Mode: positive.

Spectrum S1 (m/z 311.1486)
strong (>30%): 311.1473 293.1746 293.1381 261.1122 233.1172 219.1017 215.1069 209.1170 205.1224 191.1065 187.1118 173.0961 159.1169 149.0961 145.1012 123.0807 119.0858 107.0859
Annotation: C16H23O6+; most likely C16H22O6 as [M+H]+. No structure assigned. Eluted at 6.5 min.
Peak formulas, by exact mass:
  107.0859 C8H11+
  119.0858 C9H11+
  123.0807 C8H11O+
  145.1012 C11H13+
  149.0961 C10H13O+
  159.1169 C12H15+
  173.0961 C12H13O+
  187.1118 C13H15O+
  191.1065 C12H15O2+
  205.1224 C13H17O2+
  209.1170 C12H17O3+
  215.1069 C14H15O2+ (C2H8O4 lost)
  219.1017 C13H15O3+ (C3H8O3 lost)
  233.1172 C14H17O3+ (C2H6O3 lost)
  261.1122 C15H17O4+ (CH6O2 lost)
  293.1381 C16H21O5+ (H2O lost)
  311.1473 precursor

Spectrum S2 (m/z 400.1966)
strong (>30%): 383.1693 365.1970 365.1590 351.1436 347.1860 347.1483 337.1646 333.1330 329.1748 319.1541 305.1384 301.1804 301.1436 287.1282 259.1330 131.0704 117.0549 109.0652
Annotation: C19H30NO8+; most likely C19H26O8 as [M+NH4]+. No structure assigned. Eluted at 6.5 min.
Peak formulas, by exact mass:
  109.0652 C7H9O+
  117.0549 C5H9O3+
  131.0704 C6H11O3+
  259.1330 C16H19O3+
  287.1282 C17H19O4+
  301.1436 C18H21O4+ (CH9NO4 lost)
  305.1384 C17H21O5+ (C2H9NO3 lost)
  319.1541 C18H23O5+ (CH7NO3 lost)
  333.1330 C18H21O6+ (CH9NO2 lost)
  337.1646 C18H25O6+ (CH5NO2 lost)
  347.1483 C19H23O6+ (2 H2O + NH3 lost)
  351.1436 C18H23O7+ (CH7NO lost)
  365.1590 C19H25O7+ (H2O + NH3 lost)
  383.1693 C19H27O8+ (NH3 lost)

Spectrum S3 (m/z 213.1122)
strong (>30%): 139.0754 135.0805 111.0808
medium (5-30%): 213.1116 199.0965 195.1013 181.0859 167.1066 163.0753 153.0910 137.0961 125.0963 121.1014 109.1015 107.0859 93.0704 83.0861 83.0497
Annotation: The ion is C11H17O4+. Eluted at 6.6 min.
Peak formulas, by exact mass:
  83.0497 C5H7O+
  83.0861 C6H11+
  93.0704 C7H9+
  107.0859 C8H11+
  109.1015 C8H13+
  111.0808 C7H11O+
  125.0963 C8H13O+ (C3H4O3 lost)
  135.0805 C9H11O+ (C2H6O3 lost)
  137.0961 C9H13O+ (C2H4O3 lost)
  139.0754 C8H11O2+ (C3H6O2 lost)
  153.0910 C9H13O2+ (C2H4O2 lost)
  163.0753 C10H11O2+ (CH6O2 lost)
  167.1066 C10H15O2+ (CH2O2 lost)
  181.0859 C10H13O3+ (CH4O lost)
  195.1013 C11H15O3+ (H2O lost)
  199.0965 C10H15O4+ (CH2 lost)
  213.1116 precursor

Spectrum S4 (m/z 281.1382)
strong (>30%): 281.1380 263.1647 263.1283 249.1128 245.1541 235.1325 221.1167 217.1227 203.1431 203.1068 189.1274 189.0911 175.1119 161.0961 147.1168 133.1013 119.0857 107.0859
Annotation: The ion is C15H21O5+. Eluted at 6.6 min.
Peak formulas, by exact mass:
  107.0859 C8H11+
  119.0857 C9H11+
  147.1168 C11H15+
  161.0961 C11H13O+
  175.1119 C12H15O+
  189.0911 C12H13O2+ (C3H8O3 lost)
  189.1274 C13H17O+ (C2H4O4 lost)
  203.1068 C13H15O2+ (C2H6O3 lost)
  203.1431 C14H19O+ (CH2O4 lost)
  217.1227 C14H17O2+ (CH2O2 + H2O lost)
  221.1167 C13H17O3+ (C2H4O2 lost)
  235.1325 C14H19O3+ (CH2O2 lost)
  249.1128 C14H17O4+ (CH4O lost)
  263.1283 C15H19O4+ (H2O lost)
  281.1380 precursor

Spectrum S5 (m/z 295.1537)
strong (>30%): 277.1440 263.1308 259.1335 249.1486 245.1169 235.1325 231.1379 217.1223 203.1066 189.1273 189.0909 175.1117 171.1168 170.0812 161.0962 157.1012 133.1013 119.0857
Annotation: No annotation. Eluted at 6.6 min.

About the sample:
Source given for the study: environmental samples
Mass spectrometer: Q Exactive
Preparation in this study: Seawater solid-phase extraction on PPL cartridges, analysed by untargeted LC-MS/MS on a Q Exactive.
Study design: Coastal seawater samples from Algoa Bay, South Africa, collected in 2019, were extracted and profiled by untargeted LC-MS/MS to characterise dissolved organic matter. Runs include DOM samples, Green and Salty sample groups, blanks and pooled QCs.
Extract: PPL solid-phase extraction
Material: coastal sea water DOM
Data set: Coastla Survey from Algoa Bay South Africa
